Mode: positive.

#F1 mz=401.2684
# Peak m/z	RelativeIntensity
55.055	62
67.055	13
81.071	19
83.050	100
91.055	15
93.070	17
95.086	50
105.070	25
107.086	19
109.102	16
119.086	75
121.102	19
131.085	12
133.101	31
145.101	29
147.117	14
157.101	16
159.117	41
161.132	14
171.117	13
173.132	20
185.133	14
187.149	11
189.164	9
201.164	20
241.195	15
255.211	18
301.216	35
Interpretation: Composition C25H37O4+; not identified further. Estimated probability 1.00. Collision energy 27.5.
Peaks:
55.055 C4H7+
67.055 C5H7+
81.071 C6H9+
83.050 C5H7O+
91.055 C7H7+
93.070 C7H9+
95.086 C7H11+
105.070 C8H9+
107.086 C8H11+
109.102 C8H13+
119.086 C9H11+
121.102 C9H13+
131.085 C10H11+
133.101 C10H13+
145.101 C11H13+
147.117 C11H15+
157.101 C12H13+
159.117 C12H15+
161.132 C12H17+
171.117 C13H15+
173.132 C13H17+
185.133 C14H17+
187.149 C14H19+
189.164 C14H21+
201.164 C15H21+
241.195 C18H25+ loss of C7H12O4
255.211 C19H27+ loss of C6H10O4
301.216 C20H29O2+ loss of C5H8O2

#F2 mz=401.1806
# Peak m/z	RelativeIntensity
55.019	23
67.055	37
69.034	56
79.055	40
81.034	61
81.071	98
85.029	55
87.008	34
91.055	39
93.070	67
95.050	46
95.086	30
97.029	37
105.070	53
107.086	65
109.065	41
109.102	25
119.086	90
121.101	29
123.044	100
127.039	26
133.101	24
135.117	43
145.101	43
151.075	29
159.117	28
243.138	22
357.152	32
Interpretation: Ion C19H29O9+, likely [M+H]+ of C19H28O9; structure open. Estimated probability 0.87. Collision energy 27.5.
Peaks:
55.019 C3H3O+
67.055 C5H7+
69.034 C4H5O+
79.055 C6H7+
81.034 C5H5O+
81.071 C6H9+
85.029 C4H5O2+
87.008 C3H3O3+
91.055 C7H7+
93.070 C7H9+
95.050 C6H7O+
95.086 C7H11+
97.029 C5H5O2+
105.070 C8H9+
107.086 C8H11+
109.065 C7H9O+
109.102 C8H13+
119.086 C9H11+
121.101 C9H13+
123.044 C7H7O2+
127.039 C6H7O3+
133.101 C10H13+
135.117 C10H15+
145.101 C11H13+
151.075 C9H11O2+
159.117 C12H15+
243.138 C16H19O2+ loss of C3H10O7

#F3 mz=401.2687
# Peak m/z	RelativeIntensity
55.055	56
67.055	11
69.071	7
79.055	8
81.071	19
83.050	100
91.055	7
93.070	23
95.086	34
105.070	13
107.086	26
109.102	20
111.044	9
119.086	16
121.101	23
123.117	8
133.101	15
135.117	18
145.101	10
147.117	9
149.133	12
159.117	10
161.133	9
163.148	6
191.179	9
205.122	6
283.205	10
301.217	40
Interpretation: Composition C25H37O4+; not identified further. Estimated probability 1.00. Collision energy 27.5.
Peaks:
55.055 C4H7+
67.055 C5H7+
69.071 C5H9+
79.055 C6H7+
81.071 C6H9+
83.050 C5H7O+
91.055 C7H7+
93.070 C7H9+
95.086 C7H11+
105.070 C8H9+
107.086 C8H11+
109.102 C8H13+
111.044 C6H7O2+
119.086 C9H11+
121.101 C9H13+
123.117 C9H15+
133.101 C10H13+
135.117 C10H15+
145.101 C11H13+
147.117 C11H15+
149.133 C11H17+
159.117 C12H15+
161.133 C12H17+
163.148 C12H19+
191.179 C14H23+
205.122 C13H17O2+ loss of C12H20O2
301.217 C20H29O2+ loss of C5H8O2

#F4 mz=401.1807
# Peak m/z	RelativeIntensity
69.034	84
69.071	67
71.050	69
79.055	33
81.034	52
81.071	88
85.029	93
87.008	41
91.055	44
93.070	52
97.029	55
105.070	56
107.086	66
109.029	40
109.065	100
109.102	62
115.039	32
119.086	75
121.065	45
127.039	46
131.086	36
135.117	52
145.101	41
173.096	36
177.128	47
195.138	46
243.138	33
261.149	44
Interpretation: Ion C19H29O9+, likely [M+H]+ of C19H28O9; structure open. Estimated probability 0.94. Collision energy 27.5.
Peaks:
69.034 C4H5O+
69.071 C5H9+
71.050 C4H7O+
79.055 C6H7+
81.034 C5H5O+
81.071 C6H9+
85.029 C4H5O2+
87.008 C3H3O3+
91.055 C7H7+
93.070 C7H9+
97.029 C5H5O2+
105.070 C8H9+
107.086 C8H11+
109.029 C6H5O2+
109.065 C7H9O+
109.102 C8H13+
115.039 C5H7O3+
119.086 C9H11+
121.065 C8H9O+
127.039 C6H7O3+
131.086 C10H11+
135.117 C10H15+
145.101 C11H13+
173.096 C12H13O+
177.128 C12H17O+
195.138 C12H19O2+
243.138 C16H19O2+ loss of C3H10O7
261.149 C16H21O3+ loss of C3H8O6

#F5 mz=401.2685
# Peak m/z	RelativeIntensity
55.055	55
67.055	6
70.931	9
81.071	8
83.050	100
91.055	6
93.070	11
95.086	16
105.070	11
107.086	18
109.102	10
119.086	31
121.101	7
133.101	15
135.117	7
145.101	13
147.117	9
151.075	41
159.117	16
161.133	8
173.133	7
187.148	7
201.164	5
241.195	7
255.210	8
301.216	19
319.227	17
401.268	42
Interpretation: Composition C25H37O4+; not identified further. Estimated probability 1.00. Collision energy 27.5.
Peaks:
55.055 C4H7+
67.055 C5H7+
81.071 C6H9+
83.050 C5H7O+
91.055 C7H7+
93.070 C7H9+
95.086 C7H11+
105.070 C8H9+
107.086 C8H11+
109.102 C8H13+
119.086 C9H11+
121.101 C9H13+
133.101 C10H13+
135.117 C10H15+
145.101 C11H13+
147.117 C11H15+
151.075 C9H11O2+
159.117 C12H15+
161.133 C12H17+
173.133 C13H17+
187.148 C14H19+
201.164 C15H21+
241.195 C18H25+ loss of C7H12O4
255.210 C19H27+ loss of C6H10O4
319.227 C20H31O3+ loss of C5H6O
401.268 precursor

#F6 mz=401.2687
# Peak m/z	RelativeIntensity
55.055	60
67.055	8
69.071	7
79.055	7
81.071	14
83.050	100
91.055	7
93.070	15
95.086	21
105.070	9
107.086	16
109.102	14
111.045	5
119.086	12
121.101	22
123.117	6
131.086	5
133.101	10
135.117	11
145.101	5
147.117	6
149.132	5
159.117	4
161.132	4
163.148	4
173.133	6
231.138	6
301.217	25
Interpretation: Composition C25H37O4+; not identified further. Estimated probability 1.00. Collision energy 27.5.
Peaks:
55.055 C4H7+
67.055 C5H7+
69.071 C5H9+
79.055 C6H7+
81.071 C6H9+
83.050 C5H7O+
91.055 C7H7+
93.070 C7H9+
95.086 C7H11+
105.070 C8H9+
107.086 C8H11+
109.102 C8H13+
111.045 C6H7O2+
119.086 C9H11+
121.101 C9H13+
123.117 C9H15+
131.086 C10H11+
133.101 C10H13+
135.117 C10H15+
145.101 C11H13+
147.117 C11H15+
149.132 C11H17+
159.117 C12H15+
163.148 C12H19+
173.133 C13H17+
231.138 C15H19O2+ loss of C10H18O2
301.217 C20H29O2+ loss of C5H8O2

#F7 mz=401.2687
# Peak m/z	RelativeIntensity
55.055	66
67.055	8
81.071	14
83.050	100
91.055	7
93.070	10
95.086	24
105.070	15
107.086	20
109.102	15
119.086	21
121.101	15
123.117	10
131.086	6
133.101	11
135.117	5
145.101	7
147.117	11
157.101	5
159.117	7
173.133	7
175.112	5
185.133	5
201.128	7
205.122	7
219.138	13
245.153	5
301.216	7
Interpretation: Composition C25H37O4+; not identified further. Estimated probability 1.00. Collision energy 27.5.
Peaks:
55.055 C4H7+
67.055 C5H7+
81.071 C6H9+
83.050 C5H7O+
91.055 C7H7+
93.070 C7H9+
95.086 C7H11+
105.070 C8H9+
107.086 C8H11+
109.102 C8H13+
119.086 C9H11+
121.101 C9H13+
123.117 C9H15+
131.086 C10H11+
133.101 C10H13+
135.117 C10H15+
145.101 C11H13+
147.117 C11H15+
157.101 C12H13+
159.117 C12H15+
173.133 C13H17+
175.112 C12H15O+
185.133 C14H17+
201.128 C14H17O+
205.122 C13H17O2+ loss of C12H20O2
219.138 C14H19O2+ loss of C11H18O2
301.216 C20H29O2+ loss of C5H8O2

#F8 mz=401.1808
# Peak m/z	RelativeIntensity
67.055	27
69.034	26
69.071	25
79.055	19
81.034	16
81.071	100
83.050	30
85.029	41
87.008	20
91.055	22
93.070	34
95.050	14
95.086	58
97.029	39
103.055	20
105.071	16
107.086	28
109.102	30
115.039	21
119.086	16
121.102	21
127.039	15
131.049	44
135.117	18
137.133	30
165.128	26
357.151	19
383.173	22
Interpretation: Formula C19H28O9 ([M+H]+), rings plus double bonds: 6. No structure assigned. Collision energy 27.5.
Peaks:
67.055 C5H7+
69.034 C4H5O+
69.071 C5H9+
79.055 C6H7+
81.034 C5H5O+
81.071 C6H9+
83.050 C5H7O+
85.029 C4H5O2+
87.008 C3H3O3+
91.055 C7H7+
93.070 C7H9+
95.050 C6H7O+
95.086 C7H11+
97.029 C5H5O2+
103.055 C8H7+
105.071 C8H9+
107.086 C8H11+
109.102 C8H13+
115.039 C5H7O3+
119.086 C9H11+
121.102 C9H13+
127.039 C6H7O3+
131.049 C9H7O+
135.117 C10H15+
137.133 C10H17+
165.128 C11H17O+

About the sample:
Species named by the depositors: Solidago canadensis
Acquired on: Q Exactive
Project: Reference metabolome of Solidago canadensis, several tissues, redundant spectra removed
